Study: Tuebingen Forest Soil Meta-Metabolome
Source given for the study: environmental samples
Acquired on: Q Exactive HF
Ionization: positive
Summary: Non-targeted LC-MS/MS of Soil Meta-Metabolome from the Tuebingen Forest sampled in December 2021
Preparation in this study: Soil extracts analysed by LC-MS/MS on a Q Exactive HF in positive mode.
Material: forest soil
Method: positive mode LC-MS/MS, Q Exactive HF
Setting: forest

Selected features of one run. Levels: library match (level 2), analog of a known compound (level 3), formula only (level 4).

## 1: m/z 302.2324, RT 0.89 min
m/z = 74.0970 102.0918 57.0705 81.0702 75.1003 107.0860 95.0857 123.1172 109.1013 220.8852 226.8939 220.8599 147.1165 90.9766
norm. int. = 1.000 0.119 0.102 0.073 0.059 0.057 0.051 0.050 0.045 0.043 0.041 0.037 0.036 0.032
assignment = - - [C4H9+] [C6H9+] - [C8H11+ (loss of C8H21NO4)] [C7H11+] - [C8H13+ (loss of C8H19NO4)] - - - - -
The ion is C16H32NO4+.

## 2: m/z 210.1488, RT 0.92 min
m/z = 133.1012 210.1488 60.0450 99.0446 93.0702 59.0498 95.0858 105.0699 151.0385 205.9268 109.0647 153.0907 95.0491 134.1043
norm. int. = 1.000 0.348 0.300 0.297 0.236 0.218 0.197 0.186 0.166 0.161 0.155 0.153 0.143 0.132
assignment = - [C12H20NO2+ precursor] [C2H6NO+ (loss of C10H14O)] [C5H7O2+ (loss of C7H13N)] [C7H9+ (loss of C5H11NO2)] [C3H7O+ (loss of C9H13NO)] [C7H11+ (loss of C5H9NO2)] [C8H9+ (loss of C4H11NO2)] - - [C7H9O+ (loss of C5H11NO)] [C9H13O2+ (loss of C3H7N)] [C6H7O+ (loss of C6H13NO)] -
The ion is C12H20NO2+.

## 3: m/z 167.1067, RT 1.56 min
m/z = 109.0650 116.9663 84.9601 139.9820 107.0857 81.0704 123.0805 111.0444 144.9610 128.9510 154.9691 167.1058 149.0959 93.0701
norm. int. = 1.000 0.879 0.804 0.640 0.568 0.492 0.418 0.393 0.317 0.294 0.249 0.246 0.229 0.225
assignment = [C7H9O+ (loss of C3H6O)] - - - [C8H11+ (loss of C2H4O2)] [C6H9+ (loss of C4H6O2)] [C8H11O+ (loss of C2H4O)] [C6H7O2+ (loss of C4H8)] - - - [C10H15O2+ precursor] [C10H13O+ (loss of H2O)] [C7H9+ (loss of C3H6O2)]
Likely formula C10H14O2 ([M+H]+, ion C10H15O2+).

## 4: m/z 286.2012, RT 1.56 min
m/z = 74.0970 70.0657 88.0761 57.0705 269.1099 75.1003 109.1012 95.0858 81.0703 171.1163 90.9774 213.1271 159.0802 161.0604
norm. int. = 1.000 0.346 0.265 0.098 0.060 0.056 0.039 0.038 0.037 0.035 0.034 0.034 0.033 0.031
assignment = - - - [C4H9+] - - - - - - - - - -
The ion is C15H28NO4+.

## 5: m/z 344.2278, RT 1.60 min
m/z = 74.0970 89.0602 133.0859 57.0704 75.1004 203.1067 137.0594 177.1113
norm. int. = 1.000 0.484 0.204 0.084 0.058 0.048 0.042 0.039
assignment = - [C4H9O2+] - [C4H9+] - - [C8H9O2+] -
The ion is C14H34NO8+.

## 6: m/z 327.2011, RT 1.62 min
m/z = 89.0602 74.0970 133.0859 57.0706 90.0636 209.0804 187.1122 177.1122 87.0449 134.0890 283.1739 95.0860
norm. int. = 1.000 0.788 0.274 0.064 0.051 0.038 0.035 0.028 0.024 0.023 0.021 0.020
assignment = [C4H9O2+ (*CCOCCO)] - - [C4H9+] - - - - - - - -
C14H30O8, seen as [M+H]+; assigned to heptaethylene glycol, OCCOCCOCCOCCOCCOCCOCCO. Class: Organooxygen compounds.
Chance of each structure for C14H30O8 [M+H]+: 0.95 heptaethylene glycol, OCCOCCOCCOCCOCCOCCOCCO; 0.05 other

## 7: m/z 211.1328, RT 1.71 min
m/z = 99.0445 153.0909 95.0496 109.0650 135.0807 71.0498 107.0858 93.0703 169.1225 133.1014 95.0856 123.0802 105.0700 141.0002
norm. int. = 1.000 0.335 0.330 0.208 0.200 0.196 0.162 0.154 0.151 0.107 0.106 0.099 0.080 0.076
assignment = [C5H7O2+ (loss of C7H12O)] [C9H13O2+ (loss of C3H6O)] [C6H7O+ (loss of C6H12O2)] [C7H9O+ (loss of C5H10O2)] [C9H11O+ (loss of C3H8O2)] [C4H7O+ (loss of C8H12O2)] [C8H11+ (loss of C4H8O3)] [C7H9+ (loss of C5H10O3)] [C10H17O2+ (loss of C2H2O)] - [C7H11+ (loss of C5H8O3)] [C8H11O+ (loss of C4H8O2)] [C8H9+ (loss of C4H10O3)] -
The ion is C12H19O3+.

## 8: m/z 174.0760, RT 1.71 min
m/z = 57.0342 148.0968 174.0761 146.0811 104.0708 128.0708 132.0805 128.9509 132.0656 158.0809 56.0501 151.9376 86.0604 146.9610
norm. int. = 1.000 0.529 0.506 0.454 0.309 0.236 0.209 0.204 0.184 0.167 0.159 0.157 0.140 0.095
assignment = [C3H5O+ (loss of C4H7NO3)] - [C7H12NO4+ precursor] [C6H12NO3+ (loss of CO)] [C4H10NO2+ (loss of C3H2O2)] [C6H10NO2+ (loss of CH2O2)] - - [C5H10NO3+ (loss of C2H2O)] - [C3H6N+ (loss of C4H6O4)] - [C4H8NO+ (loss of C3H4O3)] -
The ion is C7H12NO4+.

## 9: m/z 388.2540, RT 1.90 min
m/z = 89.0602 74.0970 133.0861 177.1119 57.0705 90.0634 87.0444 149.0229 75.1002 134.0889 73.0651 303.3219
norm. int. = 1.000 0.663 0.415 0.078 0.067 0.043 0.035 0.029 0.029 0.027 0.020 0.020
assignment = [C4H9O2+] - - [C8H17O4+] [C4H9+] - - - - - - -
The ion is C16H38NO9+. Class: Organooxygen compounds.

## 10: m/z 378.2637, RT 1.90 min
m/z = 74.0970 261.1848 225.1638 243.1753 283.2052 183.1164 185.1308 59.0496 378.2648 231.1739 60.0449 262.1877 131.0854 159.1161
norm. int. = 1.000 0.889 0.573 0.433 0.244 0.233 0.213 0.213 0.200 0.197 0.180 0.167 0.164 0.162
assignment = - [C17H25O2+ (loss of C5H11NO2)] - [C17H23O+ (loss of C5H13NO3)] [C20H27O+ (loss of C2H9NO3)] [C14H15+ (loss of C8H21NO4)] - [C3H7O+] [C22H36NO4+ precursor] [C16H23O+ (loss of C6H13NO3)] - - - -
The ion is C22H36NO4+.

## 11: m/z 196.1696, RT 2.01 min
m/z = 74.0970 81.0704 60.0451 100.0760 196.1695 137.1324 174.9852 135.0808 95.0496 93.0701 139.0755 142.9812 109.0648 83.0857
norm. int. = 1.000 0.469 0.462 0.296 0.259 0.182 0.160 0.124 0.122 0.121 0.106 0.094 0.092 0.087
assignment = [C4H12N+ (loss of C8H10O)] [C6H9+ (loss of C6H13NO)] [C2H6NO+ (loss of C10H16)] [C5H10NO+ (loss of C7H12)] [C12H22NO+ precursor] [C10H17+ (loss of C2H5NO)] - - [C6H7O+ (loss of C6H15N)] [C7H9+ (loss of C5H13NO)] - - [C7H9O+ (loss of C5H13N)] [C6H11+ (loss of C6H11NO)]
The ion is C12H22NO+.

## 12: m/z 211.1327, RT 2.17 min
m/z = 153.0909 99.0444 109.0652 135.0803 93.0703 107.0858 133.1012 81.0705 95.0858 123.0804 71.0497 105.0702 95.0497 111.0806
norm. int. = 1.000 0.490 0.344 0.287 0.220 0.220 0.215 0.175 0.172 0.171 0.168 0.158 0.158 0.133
assignment = [C9H13O2+ (loss of C3H6O)] [C5H7O2+ (loss of C7H12O)] [C7H9O+ (loss of C5H10O2)] [C9H11O+ (loss of C3H8O2)] [C7H9+ (loss of C5H10O3)] [C8H11+ (loss of C4H8O3)] - [C6H9+ (loss of C6H10O3)] [C7H11+ (loss of C5H8O3)] [C8H11O+ (loss of C4H8O2)] [C4H7O+ (loss of C8H12O2)] [C8H9+ (loss of C4H10O3)] [C6H7O+ (loss of C6H12O2)] [C7H11O+ (loss of C5H8O2)]
The ion is C12H19O3+.

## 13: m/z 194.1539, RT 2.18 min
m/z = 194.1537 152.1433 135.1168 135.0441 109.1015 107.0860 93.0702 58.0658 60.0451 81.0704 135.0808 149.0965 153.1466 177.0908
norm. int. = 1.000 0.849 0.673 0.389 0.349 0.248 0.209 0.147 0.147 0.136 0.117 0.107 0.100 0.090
assignment = [C12H20NO+ precursor] [C10H18N+ (loss of C2H2O)] - - [C8H13+ (loss of C4H7NO)] [C8H11+ (loss of C4H9NO)] [C7H9+ (loss of C5H11NO)] [C3H8N+ (loss of C9H12O)] [C2H6NO+ (loss of C10H14)] [C6H9+ (loss of C6H11NO)] [C9H11O+ (loss of C3H9N)] [C10H13O+ (loss of C2H7N)] - -
The ion is C12H20NO+.

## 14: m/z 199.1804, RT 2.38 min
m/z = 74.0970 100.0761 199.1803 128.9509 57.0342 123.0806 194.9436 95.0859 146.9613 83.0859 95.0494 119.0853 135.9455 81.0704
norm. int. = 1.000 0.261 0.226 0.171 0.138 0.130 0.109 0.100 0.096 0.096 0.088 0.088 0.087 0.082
assignment = [C4H12N+ (loss of C7H11NO)] [C5H10NO+ (loss of C6H13N)] [C11H23N2O+ precursor] - [C3H5O+ (loss of C8H18N2)] - - [C7H11+ (loss of C4H12N2O)] - [C6H11+ (loss of C5H12N2O)] [C6H7O+ (loss of C5H16N2)] - - [C6H9+ (loss of C5H14N2O)]
Likely formula C11H22N2O ([M+H]+, ion C11H23N2O+). Class: Organic carbonic acids and derivatives.
Chance of each structure for C11H22N2O [M+H]+: 0.45 3-cyclohexyl-1,1-diethylurea, CCN(CC)C(=O)NC1CCCCC1; 0.55 other

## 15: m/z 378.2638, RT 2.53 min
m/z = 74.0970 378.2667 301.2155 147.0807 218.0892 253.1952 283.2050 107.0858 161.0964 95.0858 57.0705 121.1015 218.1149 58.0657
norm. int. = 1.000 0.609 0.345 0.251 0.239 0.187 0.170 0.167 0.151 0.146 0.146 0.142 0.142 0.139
assignment = - [C22H36NO4+ precursor] - - - [C19H25+ (loss of C3H11NO4)] - [C8H11+] [C11H13O+] [C7H11+] [C4H9+] - - -
The ion is C22H36NO4+.

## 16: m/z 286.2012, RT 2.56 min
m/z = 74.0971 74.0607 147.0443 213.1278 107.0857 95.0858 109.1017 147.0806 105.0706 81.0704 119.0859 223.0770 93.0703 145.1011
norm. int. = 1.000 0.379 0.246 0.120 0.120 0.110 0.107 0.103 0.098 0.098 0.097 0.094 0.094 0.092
assignment = - - [C9H7O2+ (loss of C6H21NO2)] - [C8H11+ (loss of C7H17NO4)] [C7H11+ (loss of C8H17NO4)] [C8H13+ (loss of C7H15NO4)] - [C8H9+ (loss of C7H19NO4)] [C6H9+] [C9H11+ (loss of C6H17NO4)] - [C7H9+ (loss of C8H19NO4)] -
The ion is C15H28NO4+.

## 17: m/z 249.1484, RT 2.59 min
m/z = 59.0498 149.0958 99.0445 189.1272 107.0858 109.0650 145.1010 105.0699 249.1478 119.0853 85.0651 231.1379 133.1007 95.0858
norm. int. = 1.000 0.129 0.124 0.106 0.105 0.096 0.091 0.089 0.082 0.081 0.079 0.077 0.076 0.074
assignment = [C3H7O+ (loss of C12H14O2)] [C10H13O+ (loss of C5H8O2)] [C5H7O2+ (loss of C10H14O)] [C13H17O+ (loss of C2H4O2)] [C8H11+ (loss of C7H10O3)] [C7H9O+ (loss of C8H12O2)] - [C8H9+ (loss of C7H12O3)] [C15H21O3+ precursor] [C9H11+ (loss of C6H10O3)] [C5H9O+ (loss of C10H12O2)] [C15H19O2+ (loss of H2O)] - [C7H11+ (loss of C8H10O3)]
The ion is C15H21O3+.

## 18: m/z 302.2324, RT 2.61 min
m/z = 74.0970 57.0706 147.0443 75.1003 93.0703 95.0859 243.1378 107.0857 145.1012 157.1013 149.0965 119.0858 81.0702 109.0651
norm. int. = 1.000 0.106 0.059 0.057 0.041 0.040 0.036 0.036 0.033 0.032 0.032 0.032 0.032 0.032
assignment = - [C4H9+] - - [C7H9+] - - - - - - - - -
The ion is C16H32NO4+.

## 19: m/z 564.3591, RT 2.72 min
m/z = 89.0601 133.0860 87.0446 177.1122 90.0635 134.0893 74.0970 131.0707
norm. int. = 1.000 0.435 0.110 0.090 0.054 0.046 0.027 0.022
assignment = [C4H9O2+] - [C4H7O2+] [C8H17O4+] - - - [C6H11O3+]
C24H50O13, [M+NH4]+: dodecaethylene glycol or an isomer (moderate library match). OCCOCCOCCOCCOCCOCCOCCOCCOCCOCCOCCOCCO

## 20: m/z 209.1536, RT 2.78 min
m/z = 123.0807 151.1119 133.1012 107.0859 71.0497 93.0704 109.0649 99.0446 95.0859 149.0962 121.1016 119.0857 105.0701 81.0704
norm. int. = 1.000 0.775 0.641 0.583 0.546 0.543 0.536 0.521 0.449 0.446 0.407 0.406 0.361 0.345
assignment = [C8H11O+ (loss of C5H10O)] [C10H15O+ (loss of C3H6O)] - [C8H11+ (loss of C5H10O2)] [C4H7O+ (loss of C9H14O)] [C7H9+ (loss of C6H12O2)] [C7H9O+ (loss of C6H12O)] [C5H7O2+ (loss of C8H14)] [C7H11+ (loss of C6H10O2)] [C10H13O+ (loss of C3H8O)] - [C9H11+ (loss of C4H10O2)] [C8H9+ (loss of C5H12O2)] [C6H9+ (loss of C7H12O2)]
The ion is C13H21O2+.

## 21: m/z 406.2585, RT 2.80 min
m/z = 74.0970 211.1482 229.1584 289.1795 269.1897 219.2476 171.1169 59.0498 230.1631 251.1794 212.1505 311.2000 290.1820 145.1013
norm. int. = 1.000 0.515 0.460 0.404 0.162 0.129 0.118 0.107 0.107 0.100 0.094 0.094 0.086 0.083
assignment = - [C16H19+ (loss of C7H17NO5)] [C16H21O+ (loss of C7H15NO4)] [C18H25O3+ (loss of C5H11NO2)] [C19H25O+ (loss of C4H11NO4)] - - [C3H7O+] - - - - - -
The ion is C23H36NO5+.

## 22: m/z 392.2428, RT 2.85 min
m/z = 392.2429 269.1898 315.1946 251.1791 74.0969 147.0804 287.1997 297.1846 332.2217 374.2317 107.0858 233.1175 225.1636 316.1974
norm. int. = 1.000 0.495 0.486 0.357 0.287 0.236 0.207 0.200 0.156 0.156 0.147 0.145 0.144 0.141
assignment = [C22H34NO5+ precursor] [C19H25O+ (loss of C3H9NO4)] - [C19H23+ (loss of C3H11NO5)] - - - [C20H25O2+ (loss of C2H9NO3)] [C20H30NO3+ (loss of C2H4O2)] - [C8H11+] [C14H17O3+ (loss of C8H17NO2)] [C17H21+ (loss of C5H13NO5)] -
The ion is C22H34NO5+.

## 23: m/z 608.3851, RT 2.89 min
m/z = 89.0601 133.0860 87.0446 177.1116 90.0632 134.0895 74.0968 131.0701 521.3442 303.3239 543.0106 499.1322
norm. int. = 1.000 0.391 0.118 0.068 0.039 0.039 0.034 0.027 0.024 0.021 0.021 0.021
assignment = [C4H9O2+] - [C4H7O2+] [C8H17O4+] - - - - - - - -
Tentative: HO-PEG13-OH (C26H54O14, [M+NH4]+), C(COCCOCCOCCOCCO)OCCOCCOCCOCCOCCOCCOCCOCCO, or a close isomer.

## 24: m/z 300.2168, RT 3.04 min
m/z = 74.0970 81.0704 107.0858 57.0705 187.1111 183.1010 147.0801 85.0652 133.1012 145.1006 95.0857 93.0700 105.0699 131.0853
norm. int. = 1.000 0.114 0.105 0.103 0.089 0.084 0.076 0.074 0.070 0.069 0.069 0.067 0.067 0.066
assignment = - [C6H9+] [C8H11+ (loss of C8H19NO4)] [C4H9+] [C13H15O+ (loss of C3H15NO3)] [C10H15O3+ (loss of C6H15NO)] - [C5H9O+] - - [C7H11+] [C7H9+] [C8H9+ (loss of C8H21NO4)] -
The ion is C16H30NO4+.

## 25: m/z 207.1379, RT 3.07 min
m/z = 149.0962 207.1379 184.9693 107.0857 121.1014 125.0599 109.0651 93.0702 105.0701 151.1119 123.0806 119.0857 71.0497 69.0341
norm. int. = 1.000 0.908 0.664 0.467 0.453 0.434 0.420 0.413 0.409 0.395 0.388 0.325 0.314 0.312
assignment = [C10H13O+ (loss of C3H6O)] [C13H19O2+ precursor] - [C8H11+ (loss of C5H8O2)] - [C7H9O2+ (loss of C6H10)] [C7H9O+ (loss of C6H10O)] [C7H9+ (loss of C6H10O2)] [C8H9+ (loss of C5H10O2)] [C10H15O+ (loss of C3H4O)] [C8H11O+ (loss of C5H8O)] [C9H11+ (loss of C4H8O2)] [C4H7O+ (loss of C9H12O)] [C4H5O+ (loss of C9H14O)]
The ion is C13H19O2+.

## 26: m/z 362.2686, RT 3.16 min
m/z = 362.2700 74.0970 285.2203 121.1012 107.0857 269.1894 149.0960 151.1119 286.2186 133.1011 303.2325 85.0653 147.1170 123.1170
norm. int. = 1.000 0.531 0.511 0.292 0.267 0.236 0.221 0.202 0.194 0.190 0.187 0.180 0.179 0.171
assignment = [C22H36NO3+ precursor] [C4H12N+] - - [C8H11+] - [C10H13O+] [C10H15O+] - - [C20H31O2+ (loss of C2H5NO)] [C5H9O+] - -
The ion is C22H36NO3+.

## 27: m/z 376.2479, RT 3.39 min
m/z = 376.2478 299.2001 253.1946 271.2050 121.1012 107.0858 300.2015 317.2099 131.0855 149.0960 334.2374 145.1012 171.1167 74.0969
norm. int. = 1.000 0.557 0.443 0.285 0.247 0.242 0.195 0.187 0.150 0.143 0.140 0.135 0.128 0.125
assignment = [C22H34NO4+ precursor] [C20H27O2+ (loss of C2H7NO2)] [C19H25+ (loss of C3H9NO4)] - - [C8H11+] - - - [C10H13O+] [C20H32NO3+ (loss of C2H2O)] - - -
The ion is C22H34NO4+.

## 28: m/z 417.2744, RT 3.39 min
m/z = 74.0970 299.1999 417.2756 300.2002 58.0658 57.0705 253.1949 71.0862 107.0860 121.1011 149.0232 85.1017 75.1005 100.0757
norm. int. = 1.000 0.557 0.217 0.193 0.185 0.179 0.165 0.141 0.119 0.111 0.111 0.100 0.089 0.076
assignment = [C4H12N+] - [C24H37N2O4+ precursor] - [C3H8N+] [C4H9+] [C19H25+ (loss of C5H12N2O4)] [C5H11+] [C8H11+] - [C8H5O3+] [C6H13+] - [C5H10NO+]
The ion is C24H37N2O4+. This ion alone may not settle the call.

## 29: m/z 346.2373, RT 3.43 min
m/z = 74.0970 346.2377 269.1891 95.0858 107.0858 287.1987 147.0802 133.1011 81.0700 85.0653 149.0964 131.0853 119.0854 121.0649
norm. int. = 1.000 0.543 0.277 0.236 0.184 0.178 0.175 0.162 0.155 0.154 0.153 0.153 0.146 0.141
assignment = [C4H12N+] [C21H32NO3+ precursor] - [C7H11+] [C8H11+] - - - [C6H9+] [C5H9O+] [C10H13O+ (loss of C11H19NO2)] - [C9H11+] [C8H9O+]
The ion is C21H32NO3+.

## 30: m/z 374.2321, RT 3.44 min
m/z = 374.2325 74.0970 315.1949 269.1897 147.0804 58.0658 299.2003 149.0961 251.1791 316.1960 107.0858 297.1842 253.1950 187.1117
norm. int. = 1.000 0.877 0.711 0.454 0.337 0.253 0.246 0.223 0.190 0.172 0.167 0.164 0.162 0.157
assignment = [C22H32NO4+ precursor] [C4H12N+] - [C19H25O+ (loss of C3H7NO3)] - [C3H8N+] [C20H27O2+ (loss of C2H5NO2)] [C10H13O+] [C19H23+ (loss of C3H9NO4)] - [C8H11+] - [C19H25+ (loss of C3H7NO4)] [C13H15O+ (loss of C9H17NO3)]
The ion is C22H32NO4+.

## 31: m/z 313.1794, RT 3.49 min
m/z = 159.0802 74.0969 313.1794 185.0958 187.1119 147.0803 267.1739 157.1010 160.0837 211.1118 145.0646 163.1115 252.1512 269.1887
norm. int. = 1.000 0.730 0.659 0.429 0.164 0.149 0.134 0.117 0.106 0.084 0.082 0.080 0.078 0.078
assignment = [C11H11O+ (loss of C9H14O2)] - [C20H25O3+ precursor] [C13H13O+ (loss of C7H12O2)] [C13H15O+ (loss of C7H10O2)] - [C19H23O+ (loss of CH2O2)] - - [C15H15O+ (loss of C5H10O2)] [C10H9O+ (loss of C10H16O2)] [C11H15O+ (loss of C9H10O2)] - -
The ion is C20H25O3+. Possibly formed in the source.

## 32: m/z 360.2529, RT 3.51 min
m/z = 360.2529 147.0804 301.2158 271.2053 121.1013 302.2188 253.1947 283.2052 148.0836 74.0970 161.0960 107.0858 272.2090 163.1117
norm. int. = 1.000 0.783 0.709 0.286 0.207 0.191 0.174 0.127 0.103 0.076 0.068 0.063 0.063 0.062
assignment = [C22H34NO3+ precursor] - [C20H29O2+ (loss of C2H5NO)] [C19H27O+ (loss of C3H7NO2)] - - [C19H25+ (loss of C3H9NO3)] [C20H27O+ (loss of C2H7NO2)] - [C4H12N+] [C11H13O+ (loss of C11H21NO2)] [C8H11+] - [C11H15O+ (loss of C11H19NO2)]
The ion is C22H34NO3+.

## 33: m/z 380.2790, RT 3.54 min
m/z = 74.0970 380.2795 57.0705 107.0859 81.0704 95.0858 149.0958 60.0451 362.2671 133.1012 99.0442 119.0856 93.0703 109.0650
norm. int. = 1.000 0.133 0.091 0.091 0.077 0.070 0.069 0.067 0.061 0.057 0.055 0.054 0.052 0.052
assignment = [C4H12N+] [C22H38NO4+ precursor] [C4H9+] [C8H11+] [C6H9+] [C7H11+] [C10H13O+] [C2H6NO+] - - [C5H7O2+] [C9H11+] [C7H9+] [C7H9O+]
The ion is C22H38NO4+.
